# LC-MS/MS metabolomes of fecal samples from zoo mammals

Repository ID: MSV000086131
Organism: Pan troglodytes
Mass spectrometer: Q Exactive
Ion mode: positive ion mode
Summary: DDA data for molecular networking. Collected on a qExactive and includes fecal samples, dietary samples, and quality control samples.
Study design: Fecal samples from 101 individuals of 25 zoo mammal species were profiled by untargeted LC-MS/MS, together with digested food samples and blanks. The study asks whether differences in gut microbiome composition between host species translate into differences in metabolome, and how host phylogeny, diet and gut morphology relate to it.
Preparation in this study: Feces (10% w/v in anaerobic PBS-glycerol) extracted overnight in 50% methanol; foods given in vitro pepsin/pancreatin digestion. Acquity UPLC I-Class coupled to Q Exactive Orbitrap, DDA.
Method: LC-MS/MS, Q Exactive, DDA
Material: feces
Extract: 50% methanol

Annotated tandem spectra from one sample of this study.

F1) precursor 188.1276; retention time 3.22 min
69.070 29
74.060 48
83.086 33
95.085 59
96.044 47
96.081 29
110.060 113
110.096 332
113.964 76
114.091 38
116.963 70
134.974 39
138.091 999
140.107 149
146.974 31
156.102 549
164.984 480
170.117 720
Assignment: Ion C9H18NO3+, likely [M+H]+ of C9H17NO3; structure open.
Annotated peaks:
- 74.060 = C3H8NO+
- 95.085 = C7H11+ (loss of C2H7NO3)
- 96.044 = C5H6NO+ (loss of C4H12O2)
- 110.060 = C6H8NO+ (loss of C3H10O2)
- 110.096 = C7H12N+ (loss of C2H6O3)
- 138.091 = C8H12NO+ (loss of CH6O2)
- 140.107 = C8H14NO+ (loss of CH4O2)
- 156.102 = C8H14NO2+ (loss of CH4O)
- 170.117 = C9H16NO2+ (loss of H2O)

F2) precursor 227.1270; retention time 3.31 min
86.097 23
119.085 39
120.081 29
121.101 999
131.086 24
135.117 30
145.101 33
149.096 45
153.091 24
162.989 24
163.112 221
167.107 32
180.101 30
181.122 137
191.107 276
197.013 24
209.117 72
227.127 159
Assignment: Ion formula C12H19O4+; adduct and structure open.
Annotated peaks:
- 121.101 = C9H13+
- 149.096 = C10H13O+ (loss of C2H6O3)
- 163.112 = C11H15O+ (loss of CH2O2 + H2O)
- 181.122 = C11H17O2+ (loss of CH2O2)
- 191.107 = C12H15O2+ (loss of 2 H2O)
- 209.117 = C12H17O3+ (loss of H2O)
- 227.127 = C12H19O4+ precursor
Chance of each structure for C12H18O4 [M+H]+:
- 12-hydroxyjasmonic acid, O=C(O)CC1CCC(=O)C1CC=CCCO: 0.14
- 5-[4-(5-oxooxolan-2-yl)butyl]oxolan-2-one, O=C1CCC(CCCCC2CCC(=O)O2)O1: 0.14
- not listed: 0.72

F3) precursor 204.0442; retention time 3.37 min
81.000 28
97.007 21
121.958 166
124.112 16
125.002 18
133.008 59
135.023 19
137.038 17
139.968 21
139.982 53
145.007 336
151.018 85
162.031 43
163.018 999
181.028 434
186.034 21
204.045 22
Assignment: Ion formula C14H6NO+; adduct and structure open. May be an in-source fragment.

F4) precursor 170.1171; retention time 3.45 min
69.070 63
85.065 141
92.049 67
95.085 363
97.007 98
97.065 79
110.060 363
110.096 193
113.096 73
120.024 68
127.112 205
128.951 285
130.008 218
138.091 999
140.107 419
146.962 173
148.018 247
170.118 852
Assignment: Ion formula C9H16NO2+; adduct and structure open.
Annotated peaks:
- 69.070 = C5H9+
- 85.065 = C5H9O+ (loss of C4H7NO)
- 92.049 = C6H6N+ (loss of C3H10O2)
- 95.085 = C7H11+ (loss of C2H5NO2)
- 97.065 = C6H9O+ (loss of C3H7NO)
- 110.060 = C6H8NO+ (loss of C3H8O)
- 110.096 = C7H12N+ (loss of C2H4O2)
- 113.096 = C7H13O+ (loss of C2H3NO)
- 127.112 = C8H15O+ (loss of HNCO)
- 138.091 = C8H12NO+ (loss of CH4O)
- 140.107 = C8H14NO+ (loss of CH2O)
- 170.118 = C9H16NO2+ precursor

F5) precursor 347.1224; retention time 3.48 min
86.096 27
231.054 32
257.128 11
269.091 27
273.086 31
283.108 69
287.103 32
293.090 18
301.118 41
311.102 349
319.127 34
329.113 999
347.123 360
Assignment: Ion C17H19N2O6+, likely [M+H]+ of C17H18N2O6; structure open.
Annotated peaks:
- 283.108 = C16H15N2O3+ (loss of CH2O2 + H2O)
- 301.118 = C16H17N2O4+ (loss of CH2O2)
- 311.102 = C17H15N2O4+ (loss of 2 H2O)
- 329.113 = C17H17N2O5+ (loss of H2O)
- 347.123 = C17H19N2O6+ precursor
Chance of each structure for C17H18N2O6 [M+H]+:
- O=Cc1cc(CCC(=O)O)c(Cc2[nH]c(C=O)cc2CCC(=O)O)[nH]1: 0.21
- not listed: 0.79

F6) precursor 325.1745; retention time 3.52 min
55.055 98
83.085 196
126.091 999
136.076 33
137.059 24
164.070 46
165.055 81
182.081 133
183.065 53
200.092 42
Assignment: Best ion formula, uncertain: C16H25N2O5+.
Annotated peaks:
- 55.055 = C4H7+
- 83.085 = C6H11+
- 126.091 = C7H12NO+
- 164.070 = C9H10NO2+
- 165.055 = C9H9O3+
- 182.081 = C9H12NO3+
- 183.065 = C9H11O4+
- 200.092 = C9H14NO4+

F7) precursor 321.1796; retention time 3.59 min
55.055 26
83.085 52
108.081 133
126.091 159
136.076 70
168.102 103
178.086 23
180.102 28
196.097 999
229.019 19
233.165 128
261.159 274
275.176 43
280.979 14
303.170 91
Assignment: Best ion formula, uncertain: C17H25N2O4+.
Annotated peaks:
- 83.085 = C6H11+
- 108.081 = C7H10N+
- 126.091 = C7H12NO+
- 136.076 = C8H10NO+
- 168.102 = C9H14NO2+
- 196.097 = C10H14NO3+
- 233.165 = C14H21N2O+ (loss of C3H4O3)
- 261.159 = C15H21N2O2+ (loss of C2H4O2)
- 275.176 = C16H23N2O2+ (loss of CH2O2)
- 303.170 = C17H23N2O3+ (loss of H2O)

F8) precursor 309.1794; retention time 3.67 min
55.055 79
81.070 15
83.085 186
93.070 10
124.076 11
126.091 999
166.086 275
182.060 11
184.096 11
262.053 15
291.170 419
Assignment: Ion C16H25N2O4+; neutral C16H24N2O4, RDBE 6; structure open.
Annotated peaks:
- 55.055 = C4H7+
- 83.085 = C6H11+
- 126.091 = C7H12NO+
- 166.086 = C9H12NO2+
- 291.170 = C16H23N2O3+ (loss of H2O)

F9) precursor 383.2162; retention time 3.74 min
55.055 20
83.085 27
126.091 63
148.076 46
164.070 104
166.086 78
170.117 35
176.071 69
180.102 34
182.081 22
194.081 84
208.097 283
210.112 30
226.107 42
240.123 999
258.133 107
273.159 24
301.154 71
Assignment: Best ion formula, uncertain: C19H31N2O6+.
Annotated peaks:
- 126.091 = C7H12NO+
- 148.076 = C9H10NO+
- 164.070 = C9H10NO2+
- 166.086 = C9H12NO2+
- 176.071 = C10H10NO2+
- 194.081 = C10H12NO3+
- 208.097 = C11H14NO3+
- 226.107 = C11H16NO4+
- 240.123 = C12H18NO4+
- 258.133 = C12H20NO5+
- 301.154 = C17H21N2O3+ (loss of C2H10O3)

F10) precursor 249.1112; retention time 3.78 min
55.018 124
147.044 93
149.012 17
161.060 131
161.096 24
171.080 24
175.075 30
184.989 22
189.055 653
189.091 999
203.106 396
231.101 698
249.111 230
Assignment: Ion formula C14H17O4+; adduct and structure open.
Annotated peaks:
- 55.018 = C3H3O+
- 147.044 = C9H7O2+
- 161.060 = C10H9O2+ (loss of C4H8O2)
- 189.055 = C11H9O3+ (loss of C3H8O)
- 189.091 = C12H13O2+ (loss of C2H4O2)
- 203.106 = C13H15O2+ (loss of CH2O2)
- 231.101 = C14H15O3+ (loss of H2O)
- 249.111 = C14H17O4+ precursor

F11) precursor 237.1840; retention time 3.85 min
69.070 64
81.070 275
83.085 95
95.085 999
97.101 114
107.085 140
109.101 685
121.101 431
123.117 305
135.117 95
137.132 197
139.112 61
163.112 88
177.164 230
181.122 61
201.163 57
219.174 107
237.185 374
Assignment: Ion C15H25O2+, likely [M+H]+ of C15H24O2; structure open.
Annotated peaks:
- 69.070 = C5H9+
- 81.070 = C6H9+
- 83.085 = C6H11+
- 95.085 = C7H11+
- 97.101 = C7H13+
- 107.085 = C8H11+
- 109.101 = C8H13+
- 121.101 = C9H13+
- 123.117 = C9H15+
- 135.117 = C10H15+
- 137.132 = C10H17+
- 139.112 = C9H15O+ (loss of C6H10O)
- 163.112 = C11H15O+ (loss of C4H10O)
- 177.164 = C13H21+ (loss of C2H4O2)
- 181.122 = C11H17O2+ (loss of C4H8)
- 201.163 = C15H21+ (loss of 2 H2O)
- 219.174 = C15H23O+ (loss of H2O)
- 237.185 = C15H25O2+ precursor

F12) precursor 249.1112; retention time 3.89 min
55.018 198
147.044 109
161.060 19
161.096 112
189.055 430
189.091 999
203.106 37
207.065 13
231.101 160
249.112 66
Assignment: Ion formula C14H17O4+; adduct and structure open.
Annotated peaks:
- 55.018 = C3H3O+
- 147.044 = C9H7O2+
- 161.096 = C11H13O+ (loss of C3H4O3)
- 189.055 = C11H9O3+ (loss of C3H8O)
- 189.091 = C12H13O2+ (loss of C2H4O2)
- 231.101 = C14H15O3+ (loss of H2O)
- 249.112 = C14H17O4+ precursor

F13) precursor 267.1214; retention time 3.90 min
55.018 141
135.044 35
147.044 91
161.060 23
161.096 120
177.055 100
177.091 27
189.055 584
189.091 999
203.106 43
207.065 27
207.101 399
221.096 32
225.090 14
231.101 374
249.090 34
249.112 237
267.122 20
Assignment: Ion formula C14H19O5+; adduct and structure open.
Annotated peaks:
- 55.018 = C3H3O+
- 147.044 = C9H7O2+
- 161.096 = C11H13O+
- 177.055 = C10H9O3+ (loss of C4H10O2)
- 189.055 = C11H9O3+ (loss of C3H10O2)
- 189.091 = C12H13O2+ (loss of C2H6O3)
- 203.106 = C13H15O2+ (loss of CH2O2 + H2O)
- 207.101 = C12H15O3+ (loss of C2H4O2)
- 231.101 = C14H15O3+ (loss of 2 H2O)
- 249.112 = C14H17O4+ (loss of H2O)
- 267.122 = C14H19O5+ precursor

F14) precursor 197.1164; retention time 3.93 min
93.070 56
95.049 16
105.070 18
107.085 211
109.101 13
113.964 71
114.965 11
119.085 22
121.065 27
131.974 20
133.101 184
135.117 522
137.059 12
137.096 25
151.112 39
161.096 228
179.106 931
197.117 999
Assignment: Loliolide, C11H16O3, [M+H]+, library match (level 2). SMILES CC1(C)CC(O)CC2(C)OC(=O)C=C12.
Annotated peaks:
- 93.070 = C7H9+
- 95.049 = C6H7O+
- 105.070 = C8H9+ (loss of C3H8O3)
- 107.085 = C8H11+ (loss of C3H6O3)
- 109.101 = C8H13+ (loss of C3H4O3)
- 119.085 = C9H11+ (loss of C2H6O3)
- 121.065 = C8H9O+ (loss of C3H8O2)
- 133.101 = C10H13+ (loss of CH2O2 + H2O)
- 135.117 = C10H15+ (loss of CH2O3)
- 137.059 = C8H9O2+ (loss of C3H8O)
- 137.096 = C9H13O+ (loss of C2H4O2)
- 151.112 = C10H15O+ (loss of CH2O2)
- 161.096 = C11H13O+ (loss of 2 H2O)
- 179.106 = C11H15O2+ (loss of H2O)
- 197.117 = C11H17O3+ precursor

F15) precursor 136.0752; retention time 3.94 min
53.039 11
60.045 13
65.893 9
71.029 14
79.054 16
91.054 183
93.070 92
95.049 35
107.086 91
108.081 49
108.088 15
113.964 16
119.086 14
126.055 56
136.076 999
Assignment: Ion formula C8H10NO+; adduct and structure open.
Annotated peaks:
- 53.039 = C4H5+ (loss of C4H5NO)
- 60.045 = C2H6NO+ (loss of C6H4)
- 79.054 = C6H7+ (loss of C2H3NO)
- 91.054 = C7H7+ (loss of CH3NO)
- 93.070 = C7H9+ (loss of HNCO)
- 95.049 = C6H7O+ (loss of C2H3N)
- 108.081 = C7H10N+ (loss of CO)
- 136.076 = C8H10NO+ precursor

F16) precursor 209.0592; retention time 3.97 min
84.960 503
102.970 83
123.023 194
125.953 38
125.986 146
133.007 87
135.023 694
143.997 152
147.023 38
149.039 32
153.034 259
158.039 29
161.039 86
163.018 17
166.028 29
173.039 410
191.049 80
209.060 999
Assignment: Ion formula C14H9O2+; adduct and structure open. May be an in-source fragment.

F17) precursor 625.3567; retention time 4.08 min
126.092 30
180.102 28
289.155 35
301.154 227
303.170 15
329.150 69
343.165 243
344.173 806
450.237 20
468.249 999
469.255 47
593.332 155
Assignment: Ion C34H49N4O7+, likely [M+H]+ of C34H48N4O7; structure open.
Annotated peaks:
- 301.154 = C17H21N2O3+
- 329.150 = C18H21N2O4+
- 343.165 = C19H23N2O4+
- 344.173 = C19H24N2O4+•
- 468.249 = C26H34N3O5+
- 593.332 = C33H45N4O6+ (loss of CH4O)

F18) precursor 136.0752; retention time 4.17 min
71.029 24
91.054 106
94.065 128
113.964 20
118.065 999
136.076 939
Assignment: Ion formula C8H10NO+; adduct and structure open.
Annotated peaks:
- 91.054 = C7H7+ (loss of CH3NO)
- 94.065 = C6H8N+ (loss of C2H2O)
- 118.065 = C8H8N+ (loss of H2O)
- 136.076 = C8H10NO+ precursor

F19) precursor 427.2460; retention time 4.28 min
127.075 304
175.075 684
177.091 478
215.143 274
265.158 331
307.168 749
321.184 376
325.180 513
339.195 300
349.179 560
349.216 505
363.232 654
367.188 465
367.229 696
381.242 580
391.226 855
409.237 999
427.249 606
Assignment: Ion formula C26H35O5+; adduct and structure open.
Annotated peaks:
- 127.075 = C7H11O2+
- 175.075 = C11H11O2+
- 177.091 = C11H13O2+
- 215.143 = C15H19O+
- 265.158 = C19H21O+
- 307.168 = C21H23O2+
- 321.184 = C22H25O2+
- 325.180 = C21H25O3+
- 339.195 = C22H27O3+ (loss of C4H8O2)
- 349.179 = C23H25O3+ (loss of C3H10O2)
- 349.216 = C24H29O2+ (loss of C2H6O3)
- 363.232 = C25H31O2+ (loss of CH2O2 + H2O)
- 381.242 = C25H33O3+ (loss of CH2O2)
- 391.226 = C26H31O3+ (loss of 2 H2O)
- 409.237 = C26H33O4+ (loss of H2O)
- 427.249 = C26H35O5+ precursor

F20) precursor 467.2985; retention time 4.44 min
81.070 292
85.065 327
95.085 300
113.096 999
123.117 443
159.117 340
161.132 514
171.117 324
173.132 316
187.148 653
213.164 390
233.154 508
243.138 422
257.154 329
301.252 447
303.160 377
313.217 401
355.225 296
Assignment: Ion formula C26H43O7+; adduct and structure open.
Annotated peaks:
- 81.070 = C6H9+
- 85.065 = C5H9O+
- 95.085 = C7H11+
- 113.096 = C7H13O+
- 123.117 = C9H15+
- 159.117 = C12H15+
- 161.132 = C12H17+
- 171.117 = C13H15+
- 173.132 = C13H17+
- 187.148 = C14H19+
- 213.164 = C16H21+
- 233.154 = C15H21O2+
- 243.138 = C16H19O2+
- 301.252 = C21H33O+
- 355.225 = C23H31O3+
